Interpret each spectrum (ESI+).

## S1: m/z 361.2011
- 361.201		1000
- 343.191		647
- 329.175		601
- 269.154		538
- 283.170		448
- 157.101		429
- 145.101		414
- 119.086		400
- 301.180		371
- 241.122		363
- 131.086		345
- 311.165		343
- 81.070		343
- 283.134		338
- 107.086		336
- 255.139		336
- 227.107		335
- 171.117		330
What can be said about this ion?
The ion is C21H29O5+. Estimated probability 1.00. Retention time: 9.5 min.
Peak assignments: 81.070 = C6H9+; 107.086 = C8H11+; 119.086 = C9H11+; 131.086 = C10H11+; 171.117 = C13H15+; 227.107 = C15H15O2+; 241.122 = C16H17O2+; 255.139 = C17H19O2+; 269.154 = C18H21O2+ (C3H8O3 lost); 283.134 = C18H19O3+ (C3H10O2 lost); 283.170 = C19H23O2+ (C2H6O3 lost); 301.180 = C19H25O3+ (C2H4O2 lost); 311.165 = C20H23O3+ (CH6O2 lost); 329.175 = C20H25O4+ (CH4O lost); 343.191 = C21H27O4+ (H2O lost); 361.201 = C21H29O5+ precursor

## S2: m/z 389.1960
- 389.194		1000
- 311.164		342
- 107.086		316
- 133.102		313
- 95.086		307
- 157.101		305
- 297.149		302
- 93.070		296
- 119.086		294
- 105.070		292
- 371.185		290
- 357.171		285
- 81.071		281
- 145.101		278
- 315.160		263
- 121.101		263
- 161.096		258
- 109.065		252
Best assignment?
Unassigned. Retention time: 9.5 min.

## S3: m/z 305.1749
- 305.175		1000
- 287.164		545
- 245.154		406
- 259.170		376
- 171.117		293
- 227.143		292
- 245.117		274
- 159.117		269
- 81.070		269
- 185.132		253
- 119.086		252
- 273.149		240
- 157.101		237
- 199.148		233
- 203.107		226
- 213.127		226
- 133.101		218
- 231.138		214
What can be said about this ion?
The ion is C18H25O4+. Estimated probability 1.00. Retention time: 9.5 min.
Peak assignments: 81.070 = C6H9+; 119.086 = C9H11+; 133.101 = C10H13+; 159.117 = C12H15+; 171.117 = C13H15+; 185.132 = C14H17+; 199.148 = C15H19+; 203.107 = C13H15O2+; 245.154 = C16H21O2+ (C2H4O2 lost); 259.170 = C17H23O2+ (CH2O2 lost); 273.149 = C17H21O3+ (CH4O lost); 287.164 = C18H23O3+ (H2O lost); 305.175 = C18H25O4+ precursor

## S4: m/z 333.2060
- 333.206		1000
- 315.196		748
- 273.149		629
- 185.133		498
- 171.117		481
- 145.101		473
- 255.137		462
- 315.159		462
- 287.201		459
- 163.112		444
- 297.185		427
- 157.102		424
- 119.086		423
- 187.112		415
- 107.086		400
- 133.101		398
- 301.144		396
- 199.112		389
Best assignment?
The ion is C20H29O4+. Estimated probability 1.00. Retention time: 9.5 min.
Peak assignments: 107.086 = C8H11+; 119.086 = C9H11+; 133.101 = C10H13+; 163.112 = C11H15O+; 171.117 = C13H15+; 185.133 = C14H17+; 187.112 = C13H15O+; 199.112 = C14H15O+; 273.149 = C17H21O3+ (C3H8O lost); 287.201 = C19H27O2+ (CH2O2 lost); 297.185 = C20H25O2+ (2 H2O lost); 315.196 = C20H27O3+ (H2O lost); 333.206 = C20H29O4+ precursor

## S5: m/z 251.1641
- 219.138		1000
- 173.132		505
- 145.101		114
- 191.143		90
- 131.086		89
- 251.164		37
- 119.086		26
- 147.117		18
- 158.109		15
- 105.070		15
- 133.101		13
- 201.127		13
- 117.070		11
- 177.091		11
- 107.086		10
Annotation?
Likely formula C15H22O3 ([M+H]+, ion C15H23O3+). Estimated probability 0.96. Retention time: 9.6 min.
Possible structures for C15H22O3 [M+H]+ (probability): 0.06 C=C1C2CCC(C)(C)C1CCC(=O)C2C(=O)OC; 0.04 3-(2-adamantyl)-2-(methoxymethyl)prop-2-enoic acid, COCC(=CC1C2CC3CC(C2)CC1C3)C(=O)O; 0.90 none of these
Peak assignments: 131.086 = C10H11+; 173.132 = C13H17+ (C2H6O3 lost); 191.143 = C13H19O+ (C2H4O2 lost); 219.138 = C14H19O2+ (CH4O lost); 251.164 = C15H23O3+ precursor

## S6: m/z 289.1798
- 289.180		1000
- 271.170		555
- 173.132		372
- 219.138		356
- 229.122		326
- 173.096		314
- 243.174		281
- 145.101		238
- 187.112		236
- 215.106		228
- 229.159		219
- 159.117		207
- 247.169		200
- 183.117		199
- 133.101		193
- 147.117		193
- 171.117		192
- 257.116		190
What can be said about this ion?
The ion is C18H25O3+. Estimated probability 0.99. Retention time: 9.6 min.
Peak assignments: 133.101 = C10H13+; 147.117 = C11H15+; 159.117 = C12H15+; 171.117 = C13H15+; 173.132 = C13H17+; 183.117 = C14H15+; 187.112 = C13H15O+; 219.138 = C14H19O2+ (C4H6O lost); 229.122 = C15H17O2+ (C3H8O lost); 229.159 = C16H21O+ (C2H4O2 lost); 243.174 = C17H23O+ (CH2O2 lost); 247.169 = C16H23O2+ (C2H2O lost); 271.170 = C18H23O2+ (H2O lost); 289.180 = C18H25O3+ precursor

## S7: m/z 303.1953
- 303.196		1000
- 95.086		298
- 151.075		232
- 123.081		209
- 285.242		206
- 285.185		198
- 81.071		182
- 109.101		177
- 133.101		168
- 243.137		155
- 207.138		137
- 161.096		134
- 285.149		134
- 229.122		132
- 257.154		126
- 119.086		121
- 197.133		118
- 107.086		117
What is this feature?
The ion is C19H27O3+. Estimated probability 1.00. Retention time: 9.6 min.
Peak assignments: 81.071 = C6H9+; 95.086 = C7H11+; 107.086 = C8H11+; 109.101 = C8H13+; 119.086 = C9H11+; 123.081 = C8H11O+; 133.101 = C10H13+; 151.075 = C9H11O2+; 161.096 = C11H13O+; 197.133 = C15H17+; 229.122 = C15H17O2+ (C4H10O lost); 257.154 = C17H21O2+ (C2H6O lost); 285.185 = C19H25O2+ (H2O lost); 303.196 = C19H27O3+ precursor

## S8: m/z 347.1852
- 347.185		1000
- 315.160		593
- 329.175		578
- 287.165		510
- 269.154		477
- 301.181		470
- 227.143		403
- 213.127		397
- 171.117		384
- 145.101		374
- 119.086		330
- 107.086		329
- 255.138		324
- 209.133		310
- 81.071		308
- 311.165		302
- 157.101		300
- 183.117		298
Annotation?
The ion is C20H27O5+. Estimated probability 1.00. Retention time: 9.6 min.
Peak assignments: 81.071 = C6H9+; 107.086 = C8H11+; 119.086 = C9H11+; 171.117 = C13H15+; 183.117 = C14H15+; 209.133 = C16H17+; 213.127 = C15H17O+; 255.138 = C17H19O2+ (C3H8O3 lost); 269.154 = C18H21O2+ (C2H6O3 lost); 287.165 = C18H23O3+ (C2H4O2 lost); 301.181 = C19H25O3+ (CH2O2 lost); 311.165 = C20H23O3+ (2 H2O lost); 315.160 = C19H23O4+ (CH4O lost); 329.175 = C20H25O4+ (H2O lost); 347.185 = C20H27O5+ precursor

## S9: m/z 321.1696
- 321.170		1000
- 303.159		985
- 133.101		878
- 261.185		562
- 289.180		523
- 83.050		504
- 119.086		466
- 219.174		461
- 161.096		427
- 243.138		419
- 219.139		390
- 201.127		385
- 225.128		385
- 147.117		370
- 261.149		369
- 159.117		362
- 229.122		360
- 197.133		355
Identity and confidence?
Likely formula C18H24O5 ([M+H]+, ion C18H25O5+). Estimated probability 0.70. Retention time: 9.6 min.
Peak assignments: 83.050 = C5H7O+; 119.086 = C9H11+; 133.101 = C10H13+; 147.117 = C11H15+; 159.117 = C12H15+; 161.096 = C11H13O+; 197.133 = C15H17+; 219.139 = C14H19O2+; 225.128 = C16H17O+ (C2H8O4 lost); 229.122 = C15H17O2+ (C3H8O3 lost); 243.138 = C16H19O2+ (C2H6O3 lost); 261.149 = C16H21O3+ (C2H4O2 lost); 303.159 = C18H23O4+ (H2O lost); 321.170 = C18H25O5+ precursor

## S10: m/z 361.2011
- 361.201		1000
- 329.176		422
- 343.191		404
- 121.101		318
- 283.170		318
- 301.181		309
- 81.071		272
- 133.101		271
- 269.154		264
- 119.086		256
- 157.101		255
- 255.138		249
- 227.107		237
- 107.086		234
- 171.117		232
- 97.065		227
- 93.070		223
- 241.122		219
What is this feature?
The ion is C21H29O5+. Estimated probability 1.00. Retention time: 9.6 min.
Peak assignments: 81.071 = C6H9+; 93.070 = C7H9+; 97.065 = C6H9O+; 107.086 = C8H11+; 119.086 = C9H11+; 121.101 = C9H13+; 133.101 = C10H13+; 171.117 = C13H15+; 227.107 = C15H15O2+; 255.138 = C17H19O2+; 269.154 = C18H21O2+ (C3H8O3 lost); 283.170 = C19H23O2+ (C2H6O3 lost); 301.181 = C19H25O3+ (C2H4O2 lost); 329.176 = C20H25O4+ (CH4O lost); 343.191 = C21H27O4+ (H2O lost); 361.201 = C21H29O5+ precursor

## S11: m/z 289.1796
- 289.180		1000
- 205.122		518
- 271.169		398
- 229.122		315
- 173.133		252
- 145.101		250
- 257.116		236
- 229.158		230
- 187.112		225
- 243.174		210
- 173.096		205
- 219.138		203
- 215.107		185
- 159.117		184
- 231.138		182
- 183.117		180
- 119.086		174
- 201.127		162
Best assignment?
The ion is C18H25O3+. Estimated probability 0.98. Retention time: 9.7 min.
Peak assignments: 119.086 = C9H11+; 159.117 = C12H15+; 173.133 = C13H17+; 183.117 = C14H15+; 187.112 = C13H15O+; 201.127 = C14H17O+ (C4H8O2 lost); 205.122 = C13H17O2+ (C5H8O lost); 215.107 = C14H15O2+ (C4H10O lost); 219.138 = C14H19O2+ (C4H6O lost); 229.122 = C15H17O2+ (C3H8O lost); 231.138 = C15H19O2+ (C3H6O lost); 243.174 = C17H23O+ (CH2O2 lost); 271.169 = C18H23O2+ (H2O lost); 289.180 = C18H25O3+ precursor

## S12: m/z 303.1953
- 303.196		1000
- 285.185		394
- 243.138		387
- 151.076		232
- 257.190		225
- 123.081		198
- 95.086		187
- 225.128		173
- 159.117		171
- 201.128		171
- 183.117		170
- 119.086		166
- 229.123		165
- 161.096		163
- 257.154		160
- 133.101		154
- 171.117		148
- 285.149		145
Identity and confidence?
The ion is C19H27O3+. Estimated probability 1.00. Retention time: 9.8 min.
Peak assignments: 95.086 = C7H11+; 119.086 = C9H11+; 123.081 = C8H11O+; 133.101 = C10H13+; 151.076 = C9H11O2+; 159.117 = C12H15+; 161.096 = C11H13O+; 171.117 = C13H15+; 183.117 = C14H15+; 201.128 = C14H17O+; 225.128 = C16H17O+ (C3H10O2 lost); 229.123 = C15H17O2+ (C4H10O lost); 243.138 = C16H19O2+ (C3H8O lost); 257.154 = C17H21O2+ (C2H6O lost); 257.190 = C18H25O+ (CH2O2 lost); 285.185 = C19H25O2+ (H2O lost); 303.196 = C19H27O3+ precursor

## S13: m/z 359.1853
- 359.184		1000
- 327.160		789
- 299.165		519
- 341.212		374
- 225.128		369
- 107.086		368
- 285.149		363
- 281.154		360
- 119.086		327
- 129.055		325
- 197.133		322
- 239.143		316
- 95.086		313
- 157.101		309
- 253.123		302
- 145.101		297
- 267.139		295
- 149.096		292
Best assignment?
The ion is C21H27O5+. Estimated probability 1.00. Retention time: 9.8 min.
Peak assignments: 95.086 = C7H11+; 107.086 = C8H11+; 119.086 = C9H11+; 129.055 = C6H9O3+; 149.096 = C10H13O+; 197.133 = C15H17+; 225.128 = C16H17O+; 239.143 = C17H19O+; 253.123 = C17H17O2+; 267.139 = C18H19O2+ (C3H8O3 lost); 281.154 = C19H21O2+ (C2H6O3 lost); 285.149 = C18H21O3+ (C3H6O2 lost); 299.165 = C19H23O3+ (C2H4O2 lost); 327.160 = C20H23O4+ (CH4O lost); 359.184 = C21H27O5+ precursor

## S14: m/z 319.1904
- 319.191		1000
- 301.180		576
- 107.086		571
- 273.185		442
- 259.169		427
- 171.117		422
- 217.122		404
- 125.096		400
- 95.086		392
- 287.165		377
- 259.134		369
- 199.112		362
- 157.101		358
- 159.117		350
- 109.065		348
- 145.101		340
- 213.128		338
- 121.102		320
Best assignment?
The ion is C19H27O4+. Estimated probability 1.00. Retention time: 9.8 min.
Peak assignments: 95.086 = C7H11+; 107.086 = C8H11+; 109.065 = C7H9O+; 121.102 = C9H13+; 125.096 = C8H13O+; 159.117 = C12H15+; 171.117 = C13H15+; 199.112 = C14H15O+; 213.128 = C15H17O+; 217.122 = C14H17O2+; 259.134 = C16H19O3+ (C3H8O lost); 273.185 = C18H25O2+ (CH2O2 lost); 287.165 = C18H23O3+ (CH4O lost); 301.180 = C19H25O3+ (H2O lost); 319.191 = C19H27O4+ precursor

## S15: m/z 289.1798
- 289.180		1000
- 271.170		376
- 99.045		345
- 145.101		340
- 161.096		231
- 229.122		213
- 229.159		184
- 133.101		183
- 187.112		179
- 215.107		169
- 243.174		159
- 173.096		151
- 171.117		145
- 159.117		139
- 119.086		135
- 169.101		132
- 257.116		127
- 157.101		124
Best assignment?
The ion is C18H25O3+. Estimated probability 1.00. Retention time: 9.8 min.
Peak assignments: 99.045 = C5H7O2+; 119.086 = C9H11+; 133.101 = C10H13+; 159.117 = C12H15+; 161.096 = C11H13O+; 169.101 = C13H13+; 171.117 = C13H15+; 187.112 = C13H15O+; 215.107 = C14H15O2+ (C4H10O lost); 229.122 = C15H17O2+ (C3H8O lost); 229.159 = C16H21O+ (C2H4O2 lost); 243.174 = C17H23O+ (CH2O2 lost); 271.170 = C18H23O2+ (H2O lost); 289.180 = C18H25O3+ precursor

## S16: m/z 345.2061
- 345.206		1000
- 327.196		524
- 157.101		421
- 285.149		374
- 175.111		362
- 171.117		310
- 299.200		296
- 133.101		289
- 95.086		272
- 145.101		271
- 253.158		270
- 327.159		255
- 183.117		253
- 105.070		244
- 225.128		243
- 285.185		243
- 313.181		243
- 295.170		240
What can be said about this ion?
The ion is C21H29O4+. Estimated probability 1.00. Retention time: 9.8 min.
Peak assignments: 95.086 = C7H11+; 105.070 = C8H9+; 133.101 = C10H13+; 171.117 = C13H15+; 183.117 = C14H15+; 225.128 = C16H17O+; 285.149 = C18H21O3+ (C3H8O lost); 295.170 = C20H23O2+ (CH6O2 lost); 313.181 = C20H25O3+ (CH4O lost); 327.196 = C21H27O3+ (H2O lost); 345.206 = C21H29O4+ precursor

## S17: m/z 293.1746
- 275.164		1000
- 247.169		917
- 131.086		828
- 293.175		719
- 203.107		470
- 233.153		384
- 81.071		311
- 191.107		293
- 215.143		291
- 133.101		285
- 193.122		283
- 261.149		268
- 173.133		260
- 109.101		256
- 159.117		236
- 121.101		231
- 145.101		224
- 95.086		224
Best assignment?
The ion is C17H25O4+. Estimated probability 1.00. Retention time: 9.8 min.
Peak assignments: 81.071 = C6H9+; 95.086 = C7H11+; 109.101 = C8H13+; 121.101 = C9H13+; 131.086 = C10H11+; 133.101 = C10H13+; 159.117 = C12H15+; 173.133 = C13H17+; 191.107 = C12H15O2+; 193.122 = C12H17O2+; 203.107 = C13H15O2+ (C4H10O2 lost); 215.143 = C15H19O+ (C2H6O3 lost); 247.169 = C16H23O2+ (CH2O2 lost); 261.149 = C16H21O3+ (CH4O lost); 275.164 = C17H23O3+ (H2O lost); 293.175 = C17H25O4+ precursor

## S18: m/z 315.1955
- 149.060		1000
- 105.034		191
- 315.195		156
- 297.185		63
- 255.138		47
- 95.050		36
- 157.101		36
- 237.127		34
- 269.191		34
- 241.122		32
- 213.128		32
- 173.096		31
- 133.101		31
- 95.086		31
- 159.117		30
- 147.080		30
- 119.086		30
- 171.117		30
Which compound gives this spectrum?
The ion is C20H27O3+. Estimated probability 1.00. Retention time: 9.9 min.
Peak assignments: 105.034 = C7H5O+; 149.060 = C9H9O2+; 297.185 = C20H25O2+ (H2O lost); 315.195 = C20H27O3+ precursor

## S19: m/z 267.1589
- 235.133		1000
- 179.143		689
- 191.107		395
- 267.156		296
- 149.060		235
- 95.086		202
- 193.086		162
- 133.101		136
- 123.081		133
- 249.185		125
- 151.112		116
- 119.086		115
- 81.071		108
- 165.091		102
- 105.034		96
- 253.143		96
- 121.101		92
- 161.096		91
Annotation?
The ion is C15H23O4+. Estimated probability 1.00. Retention time: 10.0 min.
Peak assignments: 81.071 = C6H9+; 95.086 = C7H11+; 105.034 = C7H5O+; 119.086 = C9H11+; 121.101 = C9H13+; 123.081 = C8H11O+; 133.101 = C10H13+; 149.060 = C9H9O2+; 151.112 = C10H15O+; 161.096 = C11H13O+; 165.091 = C10H13O2+; 179.143 = C12H19O+ (C3H4O3 lost); 191.107 = C12H15O2+ (C3H8O2 lost); 193.086 = C11H13O3+ (C4H10O lost); 235.133 = C14H19O3+ (CH4O lost); 253.143 = C14H21O4+ (CH2 lost)

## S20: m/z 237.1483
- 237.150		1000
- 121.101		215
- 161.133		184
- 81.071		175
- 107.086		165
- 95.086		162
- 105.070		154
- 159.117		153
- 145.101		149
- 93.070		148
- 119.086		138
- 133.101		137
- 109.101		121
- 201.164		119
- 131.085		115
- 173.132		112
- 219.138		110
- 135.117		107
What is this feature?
The ion is C14H21O3+. Estimated probability 1.00. Retention time: 10.0 min.
Peak assignments: 81.071 = C6H9+; 93.070 = C7H9+; 95.086 = C7H11+; 105.070 = C8H9+; 107.086 = C8H11+; 109.101 = C8H13+; 119.086 = C9H11+; 121.101 = C9H13+; 131.085 = C10H11+; 133.101 = C10H13+; 135.117 = C10H15+; 159.117 = C12H15+ (C2H6O3 lost); 161.133 = C12H17+ (C2H4O3 lost); 173.132 = C13H17+ (CH2O2 + H2O lost); 219.138 = C14H19O2+ (H2O lost); 237.150 = C14H21O3+ precursor

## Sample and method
Source given for the study: environmental samples
Mass spectrometer: Q Exactive
Preparation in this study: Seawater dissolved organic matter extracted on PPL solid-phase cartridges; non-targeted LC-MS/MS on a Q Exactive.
Extract: PPL solid-phase extraction
Material: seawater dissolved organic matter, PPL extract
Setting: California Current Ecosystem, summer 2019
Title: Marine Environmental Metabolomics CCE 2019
